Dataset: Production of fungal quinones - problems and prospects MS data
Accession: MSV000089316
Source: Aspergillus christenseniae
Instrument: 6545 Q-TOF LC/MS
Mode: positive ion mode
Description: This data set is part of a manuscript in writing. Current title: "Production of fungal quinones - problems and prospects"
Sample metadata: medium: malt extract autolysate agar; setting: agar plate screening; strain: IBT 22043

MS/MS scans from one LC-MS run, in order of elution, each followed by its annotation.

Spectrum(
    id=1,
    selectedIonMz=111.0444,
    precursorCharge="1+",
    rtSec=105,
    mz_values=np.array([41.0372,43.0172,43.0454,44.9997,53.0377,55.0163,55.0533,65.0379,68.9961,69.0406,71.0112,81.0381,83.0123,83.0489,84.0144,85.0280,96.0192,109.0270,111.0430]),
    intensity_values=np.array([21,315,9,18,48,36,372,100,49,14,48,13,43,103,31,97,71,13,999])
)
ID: Ion formula C6H7O2+; adduct and structure open.
Annotated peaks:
- 43.0172 = C2H3O+ (C4H4O lost)
- 53.0377 = C4H5+ (C2H2O2 lost)
- 55.0533 = C4H7+ (C2O2 lost)
- 65.0379 = C5H5+ (CH2O2 lost)
- 68.9961 = C3HO2+ (C3H6 lost)
- 83.0123 = C4H3O2+ (C2H4 lost)
- 83.0489 = C5H7O+ (CO lost)
- 85.0280 = C4H5O2+ (C2H2 lost)
- 96.0192 = C5H4O2+•
- 111.0430 = C6H7O2+ precursor

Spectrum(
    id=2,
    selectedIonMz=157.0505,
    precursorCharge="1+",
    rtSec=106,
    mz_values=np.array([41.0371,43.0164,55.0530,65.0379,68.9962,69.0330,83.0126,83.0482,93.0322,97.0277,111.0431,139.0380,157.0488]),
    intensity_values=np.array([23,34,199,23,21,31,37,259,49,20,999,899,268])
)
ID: Likely formula C7H8O4 ([M+H]+, ion C7H9O4+).
Ranked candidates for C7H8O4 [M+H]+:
- 2,5-bis(hydroxymethyl)pyran-4-one, O=c1cc(CO)occ1CO: 0.08
- 3-hydroxy-2-(hydroxymethyl)-6-methylpyran-4-one, Cc1cc(=O)c(O)c(CO)o1: 0.04
- 3-hydroxy-6-(hydroxymethyl)-2-methylpyran-4-one, Cc1oc(CO)cc(=O)c1O: 0.04
- none of these: 0.84
Annotated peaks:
- 55.0530 = C4H7+
- 83.0482 = C5H7O+ (C2H2O3 lost)
- 93.0322 = C6H5O+ (CH2O2 + H2O lost)
- 111.0431 = C6H7O2+ (CH2O2 lost)
- 139.0380 = C7H7O3+ (H2O lost)
- 157.0488 = C7H9O4+ precursor

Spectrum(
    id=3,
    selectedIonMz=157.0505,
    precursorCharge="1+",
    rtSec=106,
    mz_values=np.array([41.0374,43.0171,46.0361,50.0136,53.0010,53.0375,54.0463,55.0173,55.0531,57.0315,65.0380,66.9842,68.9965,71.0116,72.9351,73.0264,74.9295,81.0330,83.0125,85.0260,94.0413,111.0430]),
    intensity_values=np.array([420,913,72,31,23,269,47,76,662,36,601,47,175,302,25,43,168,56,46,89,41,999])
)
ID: Likely formula C7H8O4 ([M+H]+, ion C7H9O4+).
Ranked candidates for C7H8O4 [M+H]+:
- 2,5-bis(hydroxymethyl)pyran-4-one, O=c1cc(CO)occ1CO: 0.08
- 3-hydroxy-2-(hydroxymethyl)-6-methylpyran-4-one, Cc1cc(=O)c(O)c(CO)o1: 0.04
- 3-hydroxy-6-(hydroxymethyl)-2-methylpyran-4-one, Cc1oc(CO)cc(=O)c1O: 0.04
- none of these: 0.84
Annotated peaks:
- 41.0374 = C3H5+
- 43.0171 = C2H3O+
- 53.0375 = C4H5+
- 55.0173 = C3H3O+
- 55.0531 = C4H7+
- 65.0380 = C5H5+ (C2H4O4 lost)
- 68.9965 = C3HO2+ (C4H8O2 lost)
- 71.0116 = C3H3O2+ (C4H6O2 lost)
- 81.0330 = C5H5O+ (C2H4O3 lost)
- 83.0125 = C4H3O2+ (C3H6O2 lost)
- 111.0430 = C6H7O2+ (CH2O2 lost)

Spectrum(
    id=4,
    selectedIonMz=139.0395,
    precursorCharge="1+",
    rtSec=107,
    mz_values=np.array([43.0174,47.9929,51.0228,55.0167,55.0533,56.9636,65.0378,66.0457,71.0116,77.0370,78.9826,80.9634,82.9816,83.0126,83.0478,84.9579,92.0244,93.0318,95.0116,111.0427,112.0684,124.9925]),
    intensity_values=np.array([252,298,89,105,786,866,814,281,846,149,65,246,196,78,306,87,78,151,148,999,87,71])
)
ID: Ion formula C7H7O3+; adduct and structure open.
Ranked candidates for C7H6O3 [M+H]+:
- 6-methyl-4-oxopyran-2-carbaldehyde, Cc1cc(=O)cc(C=O)o1: 0.15
- 3-methyl-4-oxopyran-2-carbaldehyde, Cc1c(C=O)occc1=O: 0.11
- 5-methyl-4-oxopyran-2-carbaldehyde, Cc1coc(C=O)cc1=O: 0.08
- none of these: 0.66
Annotated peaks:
- 43.0174 = C2H3O+ (C5H4O2 lost)
- 51.0228 = C4H3+ (C3H4O3 lost)
- 55.0167 = C3H3O+ (C4H4O2 lost)
- 55.0533 = C4H7+ (C3O3 lost)
- 65.0378 = C5H5+ (C2H2O3 lost)
- 71.0116 = C3H3O2+ (C4H4O lost)
- 83.0126 = C4H3O2+ (C3H4O lost)
- 83.0478 = C5H7O+ (C2O2 lost)
- 95.0116 = C5H3O2+ (C2H4O lost)
- 111.0427 = C6H7O2+ (CO lost)

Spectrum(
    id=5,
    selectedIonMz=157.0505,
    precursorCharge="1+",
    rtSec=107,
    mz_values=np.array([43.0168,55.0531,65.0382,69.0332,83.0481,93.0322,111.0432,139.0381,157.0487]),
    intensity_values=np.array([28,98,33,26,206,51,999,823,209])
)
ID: Likely formula C7H8O4 ([M+H]+, ion C7H9O4+).
Annotated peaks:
- 55.0531 = C4H7+
- 83.0481 = C5H7O+ (C2H2O3 lost)
- 93.0322 = C6H5O+ (CH2O2 + H2O lost)
- 111.0432 = C6H7O2+ (CH2O2 lost)
- 139.0381 = C7H7O3+ (H2O lost)
- 157.0487 = C7H9O4+ precursor

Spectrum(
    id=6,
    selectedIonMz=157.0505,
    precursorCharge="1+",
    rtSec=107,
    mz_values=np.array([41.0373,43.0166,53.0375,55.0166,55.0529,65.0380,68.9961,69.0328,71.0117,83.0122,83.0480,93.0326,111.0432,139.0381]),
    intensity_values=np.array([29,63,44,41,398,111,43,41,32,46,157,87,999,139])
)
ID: Likely formula C7H8O4 ([M+H]+, ion C7H9O4+).
Ranked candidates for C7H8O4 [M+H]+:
- 2,5-bis(hydroxymethyl)pyran-4-one, O=c1cc(CO)occ1CO: 0.08
- 3-hydroxy-2-(hydroxymethyl)-6-methylpyran-4-one, Cc1cc(=O)c(O)c(CO)o1: 0.04
- 3-hydroxy-6-(hydroxymethyl)-2-methylpyran-4-one, Cc1oc(CO)cc(=O)c1O: 0.04
- none of these: 0.84
Annotated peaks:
- 53.0375 = C4H5+
- 55.0166 = C3H3O+
- 55.0529 = C4H7+
- 65.0380 = C5H5+ (C2H4O4 lost)
- 68.9961 = C3HO2+ (C4H8O2 lost)
- 69.0328 = C4H5O+ (C3H4O3 lost)
- 83.0122 = C4H3O2+ (C3H6O2 lost)
- 83.0480 = C5H7O+ (C2H2O3 lost)
- 93.0326 = C6H5O+ (CH2O2 + H2O lost)
- 111.0432 = C6H7O2+ (CH2O2 lost)
- 139.0381 = C7H7O3+ (H2O lost)

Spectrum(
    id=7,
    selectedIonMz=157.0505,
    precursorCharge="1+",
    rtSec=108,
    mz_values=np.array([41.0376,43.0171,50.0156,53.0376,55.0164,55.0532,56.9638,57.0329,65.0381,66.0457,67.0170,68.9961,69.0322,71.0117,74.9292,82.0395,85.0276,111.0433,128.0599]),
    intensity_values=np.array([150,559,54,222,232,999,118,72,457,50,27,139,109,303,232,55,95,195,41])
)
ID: Likely formula C7H8O4 ([M+H]+, ion C7H9O4+).
Ranked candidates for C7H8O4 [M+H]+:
- 2,5-bis(hydroxymethyl)pyran-4-one, O=c1cc(CO)occ1CO: 0.24
- 3-hydroxy-2-(hydroxymethyl)-6-methylpyran-4-one, Cc1cc(=O)c(O)c(CO)o1: 0.07
- Epoxydon, O=C1C(CO)=CC(O)C2OC12: 0.04
- O=c1ccoc(CO)c1CO (in silico): 0.04
- 3-hydroxy-6-(hydroxymethyl)-2-methylpyran-4-one, Cc1oc(CO)cc(=O)c1O: 0.03
- none of these: 0.58
Annotated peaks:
- 41.0376 = C3H5+
- 43.0171 = C2H3O+
- 53.0376 = C4H5+
- 55.0532 = C4H7+
- 57.0329 = C3H5O+
- 65.0381 = C5H5+ (C2H4O4 lost)
- 68.9961 = C3HO2+ (C4H8O2 lost)
- 69.0322 = C4H5O+ (C3H4O3 lost)
- 71.0117 = C3H3O2+ (C4H6O2 lost)
- 85.0276 = C4H5O2+ (C3H4O2 lost)
- 111.0433 = C6H7O2+ (CH2O2 lost)

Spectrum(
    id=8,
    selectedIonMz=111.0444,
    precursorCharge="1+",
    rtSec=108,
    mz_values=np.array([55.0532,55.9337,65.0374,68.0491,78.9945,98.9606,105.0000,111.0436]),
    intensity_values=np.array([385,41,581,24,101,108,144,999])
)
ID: Likely formula C6H6O2 ([M+H]+, ion C6H7O2+).
Ranked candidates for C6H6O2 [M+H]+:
- Catechol, Oc1ccccc1O: 0.30
- Hydroquinone, Oc1ccc(O)cc1: 0.06
- 4-ethynyl-3-methyloxetan-2-one, C#CC1OC(=O)C1C: 0.06
- none of these: 0.58
Annotated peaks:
- 55.0532 = C4H7+ (C2O2 lost)
- 65.0374 = C5H5+ (CH2O2 lost)
- 111.0436 = C6H7O2+ precursor

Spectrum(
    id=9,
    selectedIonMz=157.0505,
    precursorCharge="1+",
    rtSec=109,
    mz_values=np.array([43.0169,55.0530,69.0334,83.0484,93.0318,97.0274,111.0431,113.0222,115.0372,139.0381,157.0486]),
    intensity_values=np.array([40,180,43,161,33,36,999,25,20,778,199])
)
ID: Likely formula C7H8O4 ([M+H]+, ion C7H9O4+).
Annotated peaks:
- 55.0530 = C4H7+
- 69.0334 = C4H5O+ (C3H4O3 lost)
- 83.0484 = C5H7O+ (C2H2O3 lost)
- 111.0431 = C6H7O2+ (CH2O2 lost)
- 139.0381 = C7H7O3+ (H2O lost)
- 157.0486 = C7H9O4+ precursor

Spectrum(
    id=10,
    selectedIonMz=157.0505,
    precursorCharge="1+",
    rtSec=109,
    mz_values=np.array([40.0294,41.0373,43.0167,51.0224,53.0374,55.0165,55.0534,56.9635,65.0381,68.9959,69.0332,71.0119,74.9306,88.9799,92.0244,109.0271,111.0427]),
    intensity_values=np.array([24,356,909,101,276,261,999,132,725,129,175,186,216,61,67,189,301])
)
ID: Likely formula C7H8O4 ([M+H]+, ion C7H9O4+).
Ranked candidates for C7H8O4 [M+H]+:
- 2,5-bis(hydroxymethyl)pyran-4-one, O=c1cc(CO)occ1CO: 0.24
- 3-hydroxy-2-(hydroxymethyl)-6-methylpyran-4-one, Cc1cc(=O)c(O)c(CO)o1: 0.07
- Epoxydon, O=C1C(CO)=CC(O)C2OC12: 0.04
- O=c1ccoc(CO)c1CO (in silico): 0.04
- 3-hydroxy-6-(hydroxymethyl)-2-methylpyran-4-one, Cc1oc(CO)cc(=O)c1O: 0.03
- none of these: 0.58
Annotated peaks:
- 43.0167 = C2H3O+
- 51.0224 = C4H3+
- 53.0374 = C4H5+
- 55.0534 = C4H7+
- 65.0381 = C5H5+ (C2H4O4 lost)
- 68.9959 = C3HO2+ (C4H8O2 lost)
- 69.0332 = C4H5O+ (C3H4O3 lost)
- 71.0119 = C3H3O2+ (C4H6O2 lost)
- 109.0271 = C6H5O2+ (CH4O2 lost)
- 111.0427 = C6H7O2+ (CH2O2 lost)

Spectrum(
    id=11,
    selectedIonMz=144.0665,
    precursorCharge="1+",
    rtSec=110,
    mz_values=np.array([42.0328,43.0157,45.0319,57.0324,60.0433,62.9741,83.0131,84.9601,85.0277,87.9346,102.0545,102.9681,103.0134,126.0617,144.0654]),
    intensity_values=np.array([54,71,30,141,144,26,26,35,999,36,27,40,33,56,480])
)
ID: Ion formula C6H10NO3+; adduct and structure open.
Annotated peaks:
- 42.0328 = C2H4N+
- 57.0324 = C3H5O+ (C3H5NO2 lost)
- 60.0433 = C2H6NO+ (C4H4O2 lost)
- 85.0277 = C4H5O2+ (C2H5NO lost)
- 144.0654 = C6H10NO3+ precursor

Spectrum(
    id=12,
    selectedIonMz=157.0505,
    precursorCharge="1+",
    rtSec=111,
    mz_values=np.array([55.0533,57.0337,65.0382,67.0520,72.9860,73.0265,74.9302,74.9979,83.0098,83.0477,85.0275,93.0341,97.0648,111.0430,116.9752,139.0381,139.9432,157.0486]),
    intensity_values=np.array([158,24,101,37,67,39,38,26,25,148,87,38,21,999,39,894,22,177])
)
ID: Likely formula C7H8O4 ([M+H]+, ion C7H9O4+).
Annotated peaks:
- 55.0533 = C4H7+
- 65.0382 = C5H5+ (C2H4O4 lost)
- 83.0477 = C5H7O+ (C2H2O3 lost)
- 85.0275 = C4H5O2+ (C3H4O2 lost)
- 111.0430 = C6H7O2+ (CH2O2 lost)
- 139.0381 = C7H7O3+ (H2O lost)
- 157.0486 = C7H9O4+ precursor

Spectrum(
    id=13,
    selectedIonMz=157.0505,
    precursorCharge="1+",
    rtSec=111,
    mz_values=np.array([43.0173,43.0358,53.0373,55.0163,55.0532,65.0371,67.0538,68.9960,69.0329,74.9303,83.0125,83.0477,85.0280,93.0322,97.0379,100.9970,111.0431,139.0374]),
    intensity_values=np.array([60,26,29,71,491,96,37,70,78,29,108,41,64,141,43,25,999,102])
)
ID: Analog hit: Monomethyl glutaric acid | COC(=O)CCCC(=O)O | [M+H-H2O]+ | delta +27.9949 | +CO. Ion formula C7H9O4+. The formula is firmer than the structure.
Annotated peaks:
- 53.0373 = C4H5+
- 55.0532 = C4H7+
- 67.0538 = C5H7+ (C2H2O4 lost)
- 69.0329 = C4H5O+ (C3H4O3 lost)
- 83.0125 = C4H3O2+ (C3H6O2 lost)
- 83.0477 = C5H7O+ (C2H2O3 lost)
- 85.0280 = C4H5O2+ (C3H4O2 lost)
- 93.0322 = C6H5O+ (CH2O2 + H2O lost)
- 111.0431 = C6H7O2+ (CH2O2 lost)
- 139.0374 = C7H7O3+ (H2O lost)

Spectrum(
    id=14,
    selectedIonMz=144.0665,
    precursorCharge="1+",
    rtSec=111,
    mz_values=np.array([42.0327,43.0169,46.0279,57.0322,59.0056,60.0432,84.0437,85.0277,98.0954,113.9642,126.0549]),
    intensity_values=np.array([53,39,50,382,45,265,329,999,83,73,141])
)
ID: Ion formula C6H10NO3+; adduct and structure open.
Annotated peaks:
- 42.0327 = C2H4N+
- 46.0279 = CH4NO+ (C5H6O2 lost)
- 57.0322 = C3H5O+ (C3H5NO2 lost)
- 60.0432 = C2H6NO+ (C4H4O2 lost)
- 84.0437 = C4H6NO+ (C2H4O2 lost)
- 85.0277 = C4H5O2+ (C2H5NO lost)
- 126.0549 = C6H8NO2+ (H2O lost)

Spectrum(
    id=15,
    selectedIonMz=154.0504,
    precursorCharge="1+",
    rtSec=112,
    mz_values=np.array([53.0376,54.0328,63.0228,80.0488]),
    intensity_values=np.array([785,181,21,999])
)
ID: Likely formula C7H7NO3 ([M+H]+, ion C7H8NO3+).
Annotated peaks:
- 53.0376 = C4H5+
- 54.0328 = C3H4N+
- 80.0488 = C5H6N+ (C2H2O3 lost)

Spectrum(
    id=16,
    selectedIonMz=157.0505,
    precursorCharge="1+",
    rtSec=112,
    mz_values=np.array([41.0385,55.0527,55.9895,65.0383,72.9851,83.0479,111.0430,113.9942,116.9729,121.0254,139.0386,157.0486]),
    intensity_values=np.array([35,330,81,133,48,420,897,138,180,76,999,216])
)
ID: Likely formula C7H8O4 ([M+H]+, ion C7H9O4+).
Annotated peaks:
- 65.0383 = C5H5+ (C2H4O4 lost)
- 83.0479 = C5H7O+ (C2H2O3 lost)
- 111.0430 = C6H7O2+ (CH2O2 lost)
- 113.9942 = C4H2O4+•
- 139.0386 = C7H7O3+ (H2O lost)
- 157.0486 = C7H9O4+ precursor

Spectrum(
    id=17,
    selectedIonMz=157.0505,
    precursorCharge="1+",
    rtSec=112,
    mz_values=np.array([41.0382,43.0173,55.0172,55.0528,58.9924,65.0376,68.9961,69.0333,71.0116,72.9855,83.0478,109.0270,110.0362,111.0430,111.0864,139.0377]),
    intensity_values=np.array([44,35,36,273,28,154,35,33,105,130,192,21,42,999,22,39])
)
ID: Likely formula C7H8O4 ([M+H]+, ion C7H9O4+).
Ranked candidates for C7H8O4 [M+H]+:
- 2,5-bis(hydroxymethyl)pyran-4-one, O=c1cc(CO)occ1CO: 0.08
- 3-hydroxy-2-(hydroxymethyl)-6-methylpyran-4-one, Cc1cc(=O)c(O)c(CO)o1: 0.04
- 3-hydroxy-6-(hydroxymethyl)-2-methylpyran-4-one, Cc1oc(CO)cc(=O)c1O: 0.04
- none of these: 0.84
Annotated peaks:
- 41.0382 = C3H5+
- 65.0376 = C5H5+ (C2H4O4 lost)
- 71.0116 = C3H3O2+ (C4H6O2 lost)
- 83.0478 = C5H7O+ (C2H2O3 lost)
- 111.0430 = C6H7O2+ (CH2O2 lost)

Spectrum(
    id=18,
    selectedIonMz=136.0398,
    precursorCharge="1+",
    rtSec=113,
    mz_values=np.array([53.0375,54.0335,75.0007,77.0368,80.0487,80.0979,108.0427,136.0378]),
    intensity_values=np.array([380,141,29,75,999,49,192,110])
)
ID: Ion formula C7H6NO2+; adduct and structure open.
Ranked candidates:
- 5-Aminosalicylic acid, Nc1ccc(O)c(C(=O)O)c1 as [M+H-H2O]+: 0.30
- 1H-pyrano[3,4-b]pyrrol-7-one, O=c1occc2cc[nH]c12 as [M+H]+: 0.09
- 3-aminosalicylic acid, Nc1cccc(C(=O)O)c1O as [M+H-H2O]+: 0.07
- 1H-pyrano[4,3-b]pyrrol-4-one, O=c1occc2[nH]ccc12 as [M+H]+: 0.04
- 3-Hydroxyanthranilic acid, Nc1c(O)cccc1C(=O)O as [M+H-H2O]+: 0.04
- none of these: 0.46
Annotated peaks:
- 53.0375 = C4H5+ (C3HNO2 lost)
- 54.0335 = C3H4N+ (C4H2O2 lost)
- 80.0487 = C5H6N+ (C2O2 lost)
- 136.0378 = C7H6NO2+ precursor

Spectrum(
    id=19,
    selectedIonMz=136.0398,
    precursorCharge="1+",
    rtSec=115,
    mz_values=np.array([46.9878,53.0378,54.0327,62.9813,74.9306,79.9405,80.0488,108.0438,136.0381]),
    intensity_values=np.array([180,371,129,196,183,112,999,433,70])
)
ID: Ion formula C7H6NO2+; adduct and structure open.
Ranked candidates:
- 5-Aminosalicylic acid, Nc1ccc(O)c(C(=O)O)c1 as [M+H-H2O]+: 0.30
- 1H-pyrano[3,4-b]pyrrol-7-one, O=c1occc2cc[nH]c12 as [M+H]+: 0.09
- 3-aminosalicylic acid, Nc1cccc(C(=O)O)c1O as [M+H-H2O]+: 0.07
- 1H-pyrano[4,3-b]pyrrol-4-one, O=c1occc2[nH]ccc12 as [M+H]+: 0.04
- 3-Hydroxyanthranilic acid, Nc1c(O)cccc1C(=O)O as [M+H-H2O]+: 0.04
- none of these: 0.46
Annotated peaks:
- 53.0378 = C4H5+ (C3HNO2 lost)
- 54.0327 = C3H4N+ (C4H2O2 lost)
- 80.0488 = C5H6N+ (C2O2 lost)
- 108.0438 = C6H6NO+ (CO lost)
- 136.0381 = C7H6NO2+ precursor

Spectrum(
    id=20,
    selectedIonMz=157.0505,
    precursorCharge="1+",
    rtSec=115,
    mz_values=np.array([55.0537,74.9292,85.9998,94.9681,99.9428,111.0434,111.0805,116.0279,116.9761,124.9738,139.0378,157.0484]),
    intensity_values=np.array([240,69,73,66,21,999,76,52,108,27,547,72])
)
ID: Likely formula C7H8O4 ([M+H]+, ion C7H9O4+).
Annotated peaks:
- 55.0537 = C4H7+
- 111.0434 = C6H7O2+ (CH2O2 lost)
- 139.0378 = C7H7O3+ (H2O lost)
- 157.0484 = C7H9O4+ precursor

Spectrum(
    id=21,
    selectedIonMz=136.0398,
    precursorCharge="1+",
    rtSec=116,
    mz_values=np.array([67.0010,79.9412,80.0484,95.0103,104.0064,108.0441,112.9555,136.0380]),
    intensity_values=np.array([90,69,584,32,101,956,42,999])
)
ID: Ion formula C7H6NO2+; adduct and structure open.
Ranked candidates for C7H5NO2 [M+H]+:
- 1H-pyrano[3,4-b]pyrrol-7-one, O=c1occc2cc[nH]c12: 0.12
- 2H-pyrano[3,4-c]pyrrol-4-one, O=c1occc2c[nH]cc12: 0.09
- pyridine-3,5-dicarbaldehyde, O=Cc1cncc(C=O)c1: 0.03
- 4H-furo[3,2-b]pyrrole-5-carbaldehyde, O=Cc1cc2occc2[nH]1: 0.03
- none of these: 0.73
Annotated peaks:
- 80.0484 = C5H6N+ (C2O2 lost)
- 108.0441 = C6H6NO+ (CO lost)
- 136.0380 = C7H6NO2+ precursor

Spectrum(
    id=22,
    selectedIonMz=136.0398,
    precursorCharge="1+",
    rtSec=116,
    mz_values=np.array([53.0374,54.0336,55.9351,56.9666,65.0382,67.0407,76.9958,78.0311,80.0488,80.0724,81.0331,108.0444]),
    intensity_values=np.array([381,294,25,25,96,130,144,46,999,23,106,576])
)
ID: Ion formula C7H6NO2+; adduct and structure open.
Annotated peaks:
- 53.0374 = C4H5+ (C3HNO2 lost)
- 54.0336 = C3H4N+ (C4H2O2 lost)
- 65.0382 = C5H5+ (C2HNO2 lost)
- 80.0488 = C5H6N+ (C2O2 lost)
- 81.0331 = C5H5O+ (C2HNO lost)
- 108.0444 = C6H6NO+ (CO lost)

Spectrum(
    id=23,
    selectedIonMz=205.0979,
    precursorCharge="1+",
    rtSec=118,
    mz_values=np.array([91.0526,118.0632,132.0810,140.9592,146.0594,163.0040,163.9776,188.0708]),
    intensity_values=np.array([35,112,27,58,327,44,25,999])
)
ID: [M+H]+ of Tryptophan (C11H12N2O2); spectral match. NC(Cc1c[nH]c2ccccc12)C(=O)O Could also be O=C(O)CNCc1c[nH]c2ccccc12.
Annotated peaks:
- 146.0594 = C9H8NO+ (C2H5NO lost)

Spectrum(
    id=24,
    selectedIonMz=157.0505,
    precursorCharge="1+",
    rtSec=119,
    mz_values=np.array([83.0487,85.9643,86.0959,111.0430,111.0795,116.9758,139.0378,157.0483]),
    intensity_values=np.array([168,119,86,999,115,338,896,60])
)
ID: Likely formula C7H8O4 ([M+H]+, ion C7H9O4+).
Annotated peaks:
- 83.0487 = C5H7O+ (C2H2O3 lost)
- 111.0430 = C6H7O2+ (CH2O2 lost)
- 139.0378 = C7H7O3+ (H2O lost)
- 157.0483 = C7H9O4+ precursor

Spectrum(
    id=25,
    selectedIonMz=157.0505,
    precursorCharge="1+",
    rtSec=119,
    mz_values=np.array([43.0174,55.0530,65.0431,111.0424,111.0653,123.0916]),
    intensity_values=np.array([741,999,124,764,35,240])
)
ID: Ion formula C7H9O4+; adduct and structure open.
Annotated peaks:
- 43.0174 = C2H3O+
- 55.0530 = C4H7+
